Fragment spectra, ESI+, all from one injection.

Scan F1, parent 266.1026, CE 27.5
234.135 = 123
220.097 = 30 <C12H14NO3+ loss of CH2O2>
148.061 = 368 <C5H10NO4+ (piece *NC(CCC(=O)O)C(=O)O)>
136.062 = 602
130.050 = 1000 <C5H8NO3+>
102.055 = 292 <C4H8NO2+>
91.055 = 780 <C7H7+ benzyl/tropylium>
84.045 = 895 <C4H6NO+>
81.070 = 30
56.050 = 30 <C3H6N+>
Annotation: Neutral formula C13H15NO5 ([M+H]+); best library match N-Phenylacetylglutamic acid, SMILES N(C(=O)Cc1ccccc1)C(CCC(=O)O)C(=O)O. A positional isomer or stereoisomer could give the same spectrum.

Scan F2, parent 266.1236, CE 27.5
231.087 = 604 <C10H15O6+ loss of H2O + NH3>
203.091 = 42 <C9H15O5+ loss of CH5NO2>
168.066 = 393 <C8H10NO3+ loss of C2H10O4>
152.057 = 48
151.063 = 64
150.055 = 100 <C8H8NO2+>
145.086 = 43 <C7H13O3+>
138.055 = 139
127.076 = 301 <C7H11O2+>
123.068 = 71
122.061 = 44
117.091 = 55 <C6H13O2+>
114.103 = 62
109.065 = 135 <C7H9O+>
105.019 = 625 <C3H5O4+>
99.081 = 100 <C6H11O+>
87.008 = 1000 <C3H3O3+>
83.086 = 70 <C6H11+>
83.050 = 44 <C5H7O+>
81.071 = 230 <C6H9+>
79.055 = 59 <C6H7+>
55.055 = 78 <C4H7+>
Annotation: Composition C10H20NO7+; not identified further. (p = 1.00).

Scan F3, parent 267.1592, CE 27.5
267.159 = 916 <C15H23O4+ (precursor)>
165.128 = 245 <C11H17O+>
147.117 = 575 <C11H15+>
123.117 = 220 <C9H15+>
121.101 = 185 <C9H13+>
119.086 = 308 <C9H11+>
107.086 = 123 <C8H11+>
105.070 = 392 <C8H9+>
97.065 = 82 <C6H9O+>
95.086 = 273 <C7H11+>
95.050 = 110 <C6H7O+>
93.070 = 177 <C7H9+>
91.055 = 356 <C7H7+>
83.086 = 127 <C6H11+>
83.050 = 116 <C5H7O+>
81.071 = 1000 <C6H9+>
81.034 = 357 <C5H5O+>
79.055 = 270 <C6H7+>
69.071 = 161 <C5H9+>
67.055 = 455 <C5H7+>
57.034 = 148 <C3H5O+>
55.055 = 144 <C4H7+>
Annotation: Composition C15H23O4+; not identified further. (p = 1.00).

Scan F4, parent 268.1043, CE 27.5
268.104 = 44 <C10H14N5O4+ (precursor)>
136.062 = 1000 <C5H6N5+>
Annotation: Composition C10H14N5O4+; not identified further. (p = 0.95).
Chance of each structure for C10H13N5O4 [M+H]+: 2-(hydroxymethyl)-5-(2-imino-1H-purin-9-yl)oxolane-3,4-diol, N=c1nc2c(c[nH]1)ncn2C1OC(CO)C(O)C1O 26%; Adenosine, Nc1ncnc2c1ncn2C1OC(CO)C(O)C1O 8%; 2-(6-aminopurin-9-yl)-5-(hydroxymethyl)oxolane-2,4-diol, Nc1ncnc2c1ncn2C1(O)CC(O)C(CO)O1 5%; 2-(hydroxymethyl)-5-(6-imino-7H-purin-1-yl)oxolane-3,4-diol, N=c1c2[nH]cnc2ncn1C1OC(CO)C(O)C1O 4%; not listed 57%

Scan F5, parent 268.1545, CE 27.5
268.155 = 222 <C14H22NO4+ (precursor)>
250.144 = 167 <C14H20NO3+ loss of H2O>
206.118 = 1000 <C12H16NO2+ loss of C2H6O2>
189.091 = 26
188.107 = 21
177.079 = 243 <C10H11NO2+•>
171.081 = 23
164.071 = 33
161.060 = 23
143.086 = 26
134.045 = 20
107.050 = 56 <C7H7O+>
84.082 = 25
Annotation: Tentative composition C14H22NO4+. (p = 0.67).

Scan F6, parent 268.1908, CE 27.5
268.191 = 528 <C15H26NO3+ (precursor)>
226.180 = 29
224.165 = 1000 <C13H22NO2+ loss of C2H4O>
194.117 = 30
178.159 = 46 <C12H20N+ loss of C3H6O3>
152.070 = 28
151.136 = 91
150.128 = 195 <C10H16N+>
136.112 = 44 <C9H14N+>
135.117 = 25
122.097 = 92 <C8H12N+>
108.081 = 102 <C7H10N+>
93.071 = 29
72.045 = 20
Annotation: Composition C15H26NO3+; not identified further. (p = 0.96).

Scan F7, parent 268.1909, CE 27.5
268.191 = 514 <C15H26NO3+ (precursor)>
226.180 = 48 <C13H24NO2+ loss of C2H2O>
224.165 = 1000 <C13H22NO2+ loss of C2H4O>
194.118 = 35
178.159 = 44 <C12H20N+ loss of C3H6O3>
151.136 = 86
150.128 = 206 <C10H16N+>
137.060 = 21
136.112 = 40 <C9H14N+>
135.117 = 22
122.097 = 91 <C8H12N+>
108.081 = 120 <C7H10N+>
107.086 = 21
93.070 = 33
73.029 = 21
72.045 = 25
69.071 = 22
Annotation: Composition C15H26NO3+; not identified further. (p = 0.96).

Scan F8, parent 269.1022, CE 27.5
255.087 = 268 <C12H15O6+ loss of CH2>
251.091 = 1000 <C13H15O5+ loss of H2O>
237.076 = 252 <C12H13O5+ loss of CH4O>
219.065 = 552 <C12H11O4+ loss of CH6O2>
209.081 = 166 <C11H13O4+ loss of C2H4O2>
191.070 = 703 <C11H11O3+ loss of C2H6O3>
177.055 = 194 <C10H9O3+ loss of C3H8O3>
163.076 = 354 <C10H11O2+>
145.065 = 126 <C10H9O+>
137.060 = 188 <C8H9O2+>
135.044 = 108 <C8H7O2+>
117.070 = 150 <C9H9+>
115.054 = 97 <C9H7+>
109.065 = 158 <C7H9O+>
107.050 = 140 <C7H7O+>
105.070 = 178 <C8H9+>
93.070 = 120 <C7H9+>
91.055 = 261 <C7H7+>
81.071 = 172 <C6H9+>
79.055 = 211 <C6H7+>
57.034 = 110 <C3H5O+>
55.019 = 110 <C3H3O+>
Annotation: Ion C13H17O6+, likely [M+H]+ of C13H16O6; structure open. (p = 0.96).

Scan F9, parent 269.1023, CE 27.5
251.128 = 160
251.092 = 1000 <C13H15O5+ loss of H2O>
237.076 = 268 <C12H13O5+ loss of CH4O>
219.065 = 442 <C12H11O4+ loss of CH6O2>
209.081 = 189 <C11H13O4+ loss of C2H4O2>
201.055 = 166 <C12H9O3+ loss of CH8O3>
191.070 = 740 <C11H11O3+ loss of C2H6O3>
177.055 = 227 <C10H9O3+ loss of C3H8O3>
173.060 = 188 <C11H9O2+ loss of C2H8O4>
163.076 = 375 <C10H11O2+>
153.061 = 302
152.057 = 402
145.065 = 252 <C10H9O+>
137.060 = 138 <C8H9O2+>
117.070 = 195 <C9H9+>
109.065 = 133 <C7H9O+>
107.050 = 145 <C7H7O+>
105.071 = 178 <C8H9+>
93.071 = 146 <C7H9+>
91.055 = 302 <C7H7+>
81.071 = 174 <C6H9+>
79.055 = 164 <C6H7+>
Annotation: Ion C13H17O6+, likely [M+H]+ of C13H16O6; structure open. (p = 0.96).

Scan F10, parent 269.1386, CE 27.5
195.102 = 652 <C11H15O3+ loss of C3H6O2>
180.078 = 1000 <C10H12O3+•>
165.055 = 131 <C9H9O3+>
163.076 = 284 <C10H11O2+>
159.117 = 244 <C12H15+>
154.063 = 286 <C8H10O3+•>
149.133 = 240 <C11H17+>
147.044 = 157 <C9H7O2+>
133.101 = 123 <C10H13+>
131.086 = 135 <C10H11+>
107.086 = 191 <C8H11+>
105.070 = 155 <C8H9+>
97.065 = 149 <C6H9O+>
95.086 = 205 <C7H11+>
93.071 = 478 <C7H9+>
91.055 = 327 <C7H7+>
83.086 = 133 <C6H11+>
81.071 = 699 <C6H9+>
79.055 = 311 <C6H7+>
69.071 = 175 <C5H9+>
67.055 = 516 <C5H7+>
57.034 = 193 <C3H5O+>
Annotation: Ion C14H21O5+, likely [M+H]+ of C14H20O5; structure open. (p = 0.96).

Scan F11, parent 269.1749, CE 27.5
269.175 = 426 <C15H25O4+ (precursor)>
195.138 = 132 <C12H19O2+ loss of C3H6O2>
159.117 = 201 <C12H15+>
149.133 = 392 <C11H17+>
135.117 = 114 <C10H15+>
131.086 = 130 <C10H11+>
121.102 = 216 <C9H13+>
117.070 = 111 <C9H9+>
107.086 = 358 <C8H11+>
105.071 = 115 <C8H9+>
97.065 = 135 <C6H9O+>
95.086 = 246 <C7H11+>
93.071 = 675 <C7H9+>
91.055 = 311 <C7H7+>
83.086 = 183 <C6H11+>
83.050 = 170 <C5H7O+>
81.071 = 1000 <C6H9+>
79.055 = 507 <C6H7+>
69.071 = 250 <C5H9+>
67.055 = 854 <C5H7+>
57.034 = 388 <C3H5O+>
55.055 = 211 <C4H7+>
Annotation: Composition C15H25O4+; not identified further. (p = 1.00).

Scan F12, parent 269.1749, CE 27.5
269.175 = 555 <C15H25O4+ (precursor)>
195.138 = 169 <C12H19O2+ loss of C3H6O2>
159.117 = 149 <C12H15+>
149.133 = 409 <C11H17+>
135.117 = 120 <C10H15+>
133.101 = 134 <C10H13+>
131.086 = 122 <C10H11+>
121.102 = 189 <C9H13+>
117.070 = 90 <C9H9+>
107.086 = 358 <C8H11+>
97.065 = 163 <C6H9O+>
95.086 = 248 <C7H11+>
93.071 = 681 <C7H9+>
91.055 = 237 <C7H7+>
83.086 = 214 <C6H11+>
83.050 = 134 <C5H7O+>
81.071 = 1000 <C6H9+>
79.055 = 509 <C6H7+>
69.071 = 251 <C5H9+>
67.055 = 755 <C5H7+>
57.034 = 336 <C3H5O+>
55.055 = 219 <C4H7+>
Annotation: Composition C15H25O4+; not identified further. (p = 1.00).

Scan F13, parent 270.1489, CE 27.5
270.149 = 695 <C17H20NO2+ (precursor)>
243.065 = 32
229.049 = 28
215.071 = 38
197.060 = 26
173.060 = 20
149.023 = 39
137.060 = 1000 <C8H9O2+>
134.097 = 749 <C9H12N+>
119.073 = 36
119.049 = 288 <C8H7O+>
118.065 = 31
109.065 = 32
91.055 = 583 <C7H7+>
68.998 = 25
65.039 = 24
Annotation: Composition C17H20NO2+; not identified further. (p = 0.99).

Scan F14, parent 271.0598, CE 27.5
271.060 = 1000 <C15H11O5+ (precursor)>
266.088 = 146
264.055 = 94
253.050 = 83 <C15H9O4+ loss of H2O>
246.044 = 181
243.065 = 191 <C14H11O4+ loss of CO>
229.050 = 211 <C13H9O4+ loss of C2H2O>
225.055 = 115 <C14H9O3+ loss of CH2O2>
215.070 = 129 <C13H11O3+ loss of C2O2>
207.066 = 94
203.070 = 109
201.055 = 220 <C12H9O3+ loss of C3H2O2>
197.060 = 190 <C13H9O2+ loss of C2H2O3>
187.038 = 115 <C11H7O3+ loss of C4H4O2>
183.044 = 103 <C12H7O2+ loss of C3H4O3>
179.071 = 105
173.060 = 204 <C11H9O2+ loss of C4H2O3>
169.065 = 96 <C12H9O+>
155.049 = 76 <C11H7O+>
141.070 = 80 <C11H9+>
91.055 = 712 <C7H7+>
68.998 = 228 <C3HO2+>
Annotation: Composition C15H11O5+; not identified further. (p = 1.00).

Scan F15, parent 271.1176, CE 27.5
271.120 = 156 <C13H19O6+ (precursor)>
243.065 = 57
229.050 = 95
225.076 = 41 <C11H13O5+ loss of C2H6O>
201.055 = 68 <C12H9O3+ loss of CH10O3>
197.081 = 191 <C10H13O4+ loss of C3H6O2>
197.060 = 77
179.070 = 221 <C10H11O3+ loss of C3H8O3>
173.060 = 75 <C11H9O2+ loss of C2H10O4>
169.065 = 38
165.070 = 91
151.075 = 55 <C9H11O2+>
151.039 = 1000 <C8H7O3+>
137.060 = 60 <C8H9O2+>
125.060 = 392 <C7H9O2+>
111.044 = 43 <C6H7O2+>
110.037 = 54
91.055 = 57 <C7H7+>
73.029 = 328 <C3H5O2+>
70.066 = 92
68.998 = 100 <C3HO2+>
55.019 = 50 <C3H3O+>
Annotation: Ion C13H19O6+, likely [M+H]+ of C13H18O6; structure open. (p = 0.94).
Chance of each structure for C13H18O6 [M+H]+: COc1cc(C(=O)CCOCC(O)CO)ccc1O (in silico) 18%; not listed 82%

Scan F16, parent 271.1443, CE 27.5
271.144 = 1000 <C16H19N2O2+ (precursor)>
256.121 = 269 <C15H16N2O2+•>
255.113 = 240 <C15H15N2O2+ loss of CH4>
253.134 = 52 <C16H17N2O+ loss of H2O>
243.150 = 295 <C15H19N2O+ loss of CO>
228.126 = 331 <C14H16N2O+•>
227.118 = 235 <C14H15N2O+ loss of C2H4O>
226.123 = 430 <C15H16NO+ loss of CH3NO>
214.110 = 65 <C13H14N2O+•>
213.103 = 187 <C13H13N2O+ loss of C3H6O>
211.099 = 218 <C14H13NO+•>
199.087 = 111 <C12H11N2O+ loss of C4H8O>
198.128 = 85 <C14H16N+ loss of C2H3NO2>
197.084 = 149 <C13H11NO+•>
196.076 = 58 <C13H10NO+ loss of C3H9NO>
183.104 = 90 <C13H13N+•>
169.088 = 55 <C12H11N+•>
168.081 = 55 <C12H10N+>
108.081 = 129 <C7H10N+>
81.071 = 75 <C6H9+>
79.055 = 61 <C6H7+>
67.055 = 70 <C5H7+>
Annotation: Ion C16H19N2O2+, likely [M+H]+ of C16H18N2O2; structure open. (p = 0.96).

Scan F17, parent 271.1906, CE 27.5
271.191 = 543 <C15H27O4+ (precursor)>
183.081 = 147
179.143 = 161 <C12H19O+ loss of C3H8O3>
165.070 = 228
161.133 = 297 <C12H17+>
133.101 = 188 <C10H13+>
119.086 = 225 <C9H11+>
109.101 = 160 <C8H13+>
107.086 = 131 <C8H11+>
105.070 = 204 <C8H9+>
97.065 = 162 <C6H9O+>
95.086 = 1000 <C7H11+>
93.070 = 236 <C7H9+>
91.055 = 270 <C7H7+>
83.086 = 218 <C6H11+>
81.071 = 894 <C6H9+>
79.055 = 279 <C6H7+>
71.050 = 138 <C4H7O+>
69.071 = 296 <C5H9+>
67.055 = 607 <C5H7+>
57.034 = 330 <C3H5O+>
55.055 = 400 <C4H7+>
Annotation: Composition C15H27O4+; not identified further. (p = 1.00).

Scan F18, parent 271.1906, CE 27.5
271.190 = 551 <C15H27O4+ (precursor)>
211.076 = 109
179.143 = 112 <C12H19O+ loss of C3H8O3>
165.070 = 157
161.133 = 294 <C12H17+>
133.101 = 180 <C10H13+>
119.086 = 249 <C9H11+>
109.102 = 167 <C8H13+>
107.086 = 117 <C8H11+>
105.070 = 205 <C8H9+>
97.065 = 170 <C6H9O+>
95.086 = 1000 <C7H11+>
93.071 = 244 <C7H9+>
91.055 = 260 <C7H7+>
83.086 = 225 <C6H11+>
81.071 = 859 <C6H9+>
79.055 = 272 <C6H7+>
71.050 = 147 <C4H7O+>
69.071 = 316 <C5H9+>
67.055 = 542 <C5H7+>
57.034 = 267 <C3H5O+>
55.055 = 392 <C4H7+>
Annotation: Composition C15H27O4+; not identified further. (p = 1.00).

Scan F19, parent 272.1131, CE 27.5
272.116 = 32 <C12H18NO6+ (precursor)>
254.149 = 35
226.155 = 38
208.145 = 30
163.123 = 20
156.077 = 26
127.039 = 21
110.072 = 209
110.061 = 1000 <C6H8NO+>
97.029 = 39
95.061 = 31
92.050 = 54 <C6H6N+>
85.029 = 90 <C4H5O2+>
83.061 = 24
81.071 = 20
69.034 = 37
Annotation: Ion C12H18NO6+, likely [M+H]+ of C12H17NO6; structure open. (p = 0.99).
Chance of each structure for C12H17NO6 [M+H]+: P-aminophenyl-alpha-galactopyranoside, Nc1ccc(OC2OC(CO)C(O)C(O)C2O)cc1 11%; not listed 89%

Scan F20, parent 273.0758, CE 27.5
273.076 = 223 <C15H13O5+ (precursor)>
255.065 = 30 <C15H11O4+ loss of H2O>
189.055 = 51
163.076 = 25
163.039 = 70 <C9H7O3+>
161.060 = 21
151.039 = 31
147.044 = 91 <C9H7O2+>
139.039 = 24 <C7H7O3+>
135.044 = 40 <C8H7O2+>
123.044 = 1000 <C7H7O2+>
111.008 = 45
105.034 = 26
95.050 = 54 <C6H7O+>
77.039 = 20 <C6H5+>
68.998 = 52
Annotation: Level 3: related to the [M+H]+ ion of Melilitocarpan B, COc1ccc2c(c1O)OCC1c3ccc(O)cc3OC21, with -CH2 (-14.0157 Da). (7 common, 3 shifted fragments) Formula C15H12O5, [M+H]+. Treat the relationship as a lead only.

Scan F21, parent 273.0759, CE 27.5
273.076 = 352 <C15H13O5+ (precursor)>
255.065 = 24 <C15H11O4+ loss of H2O>
189.055 = 34
181.065 = 21 <C13H9O+ loss of C2H4O4>
163.075 = 27
163.039 = 67 <C9H7O3+>
147.044 = 108 <C9H7O2+>
139.039 = 84 <C7H7O3+>
135.044 = 107 <C8H7O2+>
123.044 = 1000 <C7H7O2+>
119.049 = 20
111.008 = 39
107.050 = 59
105.034 = 20
95.050 = 20 <C6H7O+>
68.998 = 26
Annotation: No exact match. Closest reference: Melilitocarpan B, COc1ccc2c(c1O)OCC1c3ccc(O)cc3OC21 ([M+H]+ 287.0914), shifted by -14.0157 (-CH2). 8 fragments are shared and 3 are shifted. Likely C15H12O5, observed as [M+H]+. The scaffold is a hypothesis.

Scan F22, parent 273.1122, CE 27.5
273.112 = 1000 <C16H17O4+ (precursor)>
242.093 = 69
241.086 = 221 <C15H13O3+ loss of CH4O>
213.091 = 351 <C14H13O2+ loss of C2H4O2>
198.068 = 133 <C13H10O2+•>
195.080 = 87 <C14H11O+ loss of C2H6O3>
182.073 = 72
181.065 = 260 <C13H9O+ loss of C3H8O3>
163.076 = 84 <C10H11O2+>
153.070 = 157 <C12H9+>
152.062 = 82 <C12H8+•>
149.060 = 324 <C9H9O2+>
147.044 = 89 <C9H7O2+>
137.060 = 112 <C8H9O2+>
135.044 = 108 <C8H7O2+>
131.049 = 104 <C9H7O+>
123.044 = 724 <C7H7O2+>
121.065 = 371 <C8H9O+>
107.050 = 69 <C7H7O+>
103.055 = 118 <C8H7+>
93.070 = 74 <C7H9+>
91.055 = 203 <C7H7+>
Annotation: Ion C16H17O4+, likely [M+H]+ of C16H16O4; structure open. (p = 0.90).

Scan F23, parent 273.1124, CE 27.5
147.044 = 20
123.044 = 153 <C7H7O2+>
121.065 = 1000 <C8H9O+>
91.055 = 28
Annotation: Composition C16H17O4+; not identified further. (p = 1.00).

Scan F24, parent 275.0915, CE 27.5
169.050 = 111 <C8H9O4+ (piece *CC(=O)c1c(O)cc(O)cc1O)>
107.050 = 1000 <C7H7O+ hydroxybenzyl>
Annotation: C15H14O5, seen as [M+H]+; assigned to phloretin, O=C(CCc1ccc(O)cc1)c1c(O)cc(O)cc1O. Class: Linear 1,3-diarylpropanoids. (p = 0.93).
Chance of each structure for C15H14O5 [M+H]+: phloretin, O=C(CCc1ccc(O)cc1)c1c(O)cc(O)cc1O 93%; not listed 7%

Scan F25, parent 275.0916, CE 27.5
275.091 = 62 <C15H15O5+ (precursor)>
191.070 = 77 <C11H11O3+ loss of C4H4O2>
173.060 = 34 <C11H9O2+>
169.050 = 25 <C8H9O4+>
163.075 = 25 <C10H11O2+>
149.060 = 268 <C9H9O2+>
145.065 = 86 <C10H9O+>
139.039 = 1000 <C7H7O3+>
131.050 = 25
121.065 = 51 <C8H9O+>
111.045 = 32 <C6H7O2+>
107.050 = 544 <C7H7O+ hydroxybenzyl>
103.055 = 41 <C8H7+>
68.998 = 20
Annotation: [M+H]+, C15H14O5, Oc1ccc(C2Oc3cc(O)cc(O)c3CC2O)cc1, Afzelechin [level 2] Stereochemistry is not determined.

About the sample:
Organism listed for the study: Saraca dives
Acquired on: Q Exactive
Study: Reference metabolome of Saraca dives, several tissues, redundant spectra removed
